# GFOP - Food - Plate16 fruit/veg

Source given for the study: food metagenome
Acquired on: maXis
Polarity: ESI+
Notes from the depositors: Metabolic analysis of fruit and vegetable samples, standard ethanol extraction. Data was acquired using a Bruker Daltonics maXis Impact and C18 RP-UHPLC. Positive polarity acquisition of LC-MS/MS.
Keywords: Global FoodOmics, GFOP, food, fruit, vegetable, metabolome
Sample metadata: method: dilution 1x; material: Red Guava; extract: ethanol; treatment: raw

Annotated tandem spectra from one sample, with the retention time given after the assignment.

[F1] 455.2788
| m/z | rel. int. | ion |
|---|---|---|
| 149.131 | 2 |  |
| 177.053 | 2 |  |
| 193.011 | 2 |  |
| 195.028 | 100 | C9H7O5+ |
| 196.031 | 10 |  |
| 219.101 | 16 | C13H15O3+ |
| 237.080 | 6 |  |
| 237.112 | 41 | C13H17O4+ |
| 238.115 | 2 |  |
| 251.090 | 15 | C13H15O5+ |
The ion is C28H39O5+. Likely class: Prenol lipids. Confidence 1.00. Retention time: 8.2 min.

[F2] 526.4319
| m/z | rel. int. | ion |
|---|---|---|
| 89.061 | 61 |  |
| 133.086 | 100 |  |
| 177.110 | 29 |  |
| 283.176 | 17 | C12H27O7+ |
| 327.200 | 68 | C14H31O8+ loss of C13H29N |
| 328.199 | 14 |  |
| 523.615 | 9 |  |
C27H60NO8+; most likely C27H56O8 as [M+NH4]+. No structure assigned. Likely class: Organooxygen compounds. Confidence 0.97. Retention time: 8.1 min.
Chance of each structure for C27H56O8 [M+NH4]+: CCCCCCCCCCCCCOCCOCCOCCOCCOCCOCCOCCO, p=19% | CCCCCCCCCCCC(C)OCCOCCOCCOCCOCCOCCOCCO (in silico), p=10% | none of these, p=71%

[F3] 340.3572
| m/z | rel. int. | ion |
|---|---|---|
| 88.076 | 12 | C4H10NO+ |
| 203.053 | 1 |  |
| 338.340 | 5 |  |
| 340.357 | 100 | precursor |
C22H46NO+; most likely C22H45NO as [M+H]+. No structure assigned. Confidence 0.97. Retention time: 10.0 min.
Chance of each structure for C22H45NO [M+H]+: 4-octadecylmorpholine, CCCCCCCCCCCCCCCCCCN1CCOCC1, p=9% | Docosanamide, CCCCCCCCCCCCCCCCCCCCCC(N)=O, p=5% | none of these, p=86%

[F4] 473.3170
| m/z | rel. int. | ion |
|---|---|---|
| 249.068 | 23 | C13H14O3P+ |
| 250.065 | 3 |  |
| 305.131 | 50 | C17H22O3P+ loss of C12H24 |
| 306.134 | 9 |  |
| 361.192 | 100 | C21H30O3P+ loss of C8H16 |
| 362.196 | 28 |  |
| 363.202 | 3 |  |
| 417.255 | 16 | C25H38O3P+ loss of C4H8 |
| 418.260 | 10 |  |
| 473.320 | 6 | precursor |
C29H46O3P+; most likely C29H45O3P as [M+H]+. No structure assigned. Confidence 0.94. Retention time: 9.8 min.
Chance of each structure for C29H45O3P [M+H]+: CC(C)(C)c1ccc(OP(C)(=O)Oc2ccc(C(C)(C)C)cc2C(C)(C)C)c(C(C)(C)C)c1, p=25% | bis(2,4-ditert-butylphenyl) methyl phosphite, COP(Oc1ccc(C(C)(C)C)cc1C(C)(C)C)Oc1ccc(C(C)(C)C)cc1C(C)(C)C, p=14% | Cc1cc(C(C)(C)C)c(OP(O)Oc2ccc(C(C)(C)C)cc2C(C)(C)C)c(C(C)(C)C)c1, p=11% | none of these, p=50%

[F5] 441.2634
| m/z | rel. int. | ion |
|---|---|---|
| 149.132 | 5 | C11H17+ |
| 193.013 | 2 |  |
| 195.028 | 100 | C9H7O5+ |
| 196.032 | 10 |  |
| 205.085 | 2 |  |
| 223.096 | 3 |  |
| 237.075 | 29 | C12H13O5+ |
| 238.079 | 4 |  |
C27H37O5+; most likely C27H36O5 as [M+H]+. No structure assigned. Confidence 0.90. Retention time: 8.0 min.
Chance of each structure: CC(C)CC1c2c(O)c(C=O)c(O)c(C=O)c2OC23CCC1(C)C2C1C(CC3C)C1(C)C as [M+H]+, p=17% | CCCC1c2c(O)c(C=O)c(O)c(C=O)c2OC2(C)CCC3C(C=C(C)CCC12)C3(C)C as [M+H]+, p=16% | CC(C)CC(c1c(O)c(C=O)c(O)c(C=O)c1O)C1CCC(C)(O)C2C1CCC1C2C1(C)C as [M+H-H2O]+, p=6% | C=C1CCC2C(C3C1CCC3(C)Cc1c(O)c(C=O)c(O)c(C(=O)CCC)c1O)C2(C)C as [M+H]+, p=3% | none of these, p=58%

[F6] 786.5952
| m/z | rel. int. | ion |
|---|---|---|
| 146.982 | 2 |  |
| 184.073 | 100 | C5H15NO4P+ |
| 185.075 | 6 |  |
| 786.602 | 11 | precursor |
The ion is C44H85NO8P+. Confidence 1.00. Retention time: 10.5 min.

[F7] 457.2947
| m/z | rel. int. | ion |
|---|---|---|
| 149.132 | 4 |  |
| 153.055 | 3 |  |
| 177.055 | 4 |  |
| 177.091 | 4 |  |
| 181.050 | 2 |  |
| 195.028 | 44 | C9H7O5+ |
| 196.032 | 5 |  |
| 205.086 | 4 |  |
| 219.101 | 55 | C13H15O3+ |
| 220.104 | 7 |  |
| 223.097 | 6 | C12H15O4+ |
| 237.079 | 14 |  |
| 237.111 | 100 | C13H17O4+ |
| 238.116 | 15 |  |
The ion is C28H41O5+. Confidence 0.93. Retention time: 7.9 min.

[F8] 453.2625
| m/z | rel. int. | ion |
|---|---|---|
| 109.102 | 4 |  |
| 119.085 | 3 | C9H11+ |
| 147.117 | 5 | C11H15+ |
| 149.132 | 3 | C11H17+ |
| 191.181 | 3 |  |
| 193.010 | 3 |  |
| 195.028 | 100 | C9H7O5+ |
| 196.032 | 7 |  |
| 203.180 | 8 | C15H23+ |
| 205.088 | 5 |  |
| 205.195 | 3 | C15H25+ |
| 209.041 | 3 |  |
| 219.102 | 3 |  |
| 223.097 | 9 |  |
| 235.058 | 3 |  |
| 237.074 | 11 |  |
| 237.112 | 6 |  |
| 247.065 | 3 |  |
| 251.091 | 11 | C13H15O5+ |
| 251.133 | 4 |  |
| 453.269 | 4 |  |
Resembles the [M+H-H2O]+ spectrum of Macrocarpal B (CC(C)CC(c1c(O)c(C=O)c(O)c(C=O)c1O)C1(C)CCC2C1C1C(CCC2(C)O)C1(C)C, m/z 455.2792); the precursor differs by -H2. Ion formula C28H37O5+. Treat the relationship as a lead only. Retention time: 8.9 min.

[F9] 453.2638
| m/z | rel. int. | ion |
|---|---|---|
| 135.117 | 4 | C10H15+ |
| 145.102 | 3 |  |
| 159.120 | 2 |  |
| 161.133 | 5 | C12H17+ |
| 162.133 | 2 |  |
| 195.028 | 100 | C9H7O5+ |
| 196.034 | 14 |  |
| 203.178 | 4 |  |
| 249.075 | 2 |  |
| 251.090 | 10 | C13H15O5+ |
| 271.242 | 2 |  |
| 275.093 | 2 |  |
| 401.224 | 2 |  |
The ion is C28H37O5+. Confidence 0.98. Retention time: 9.3 min.
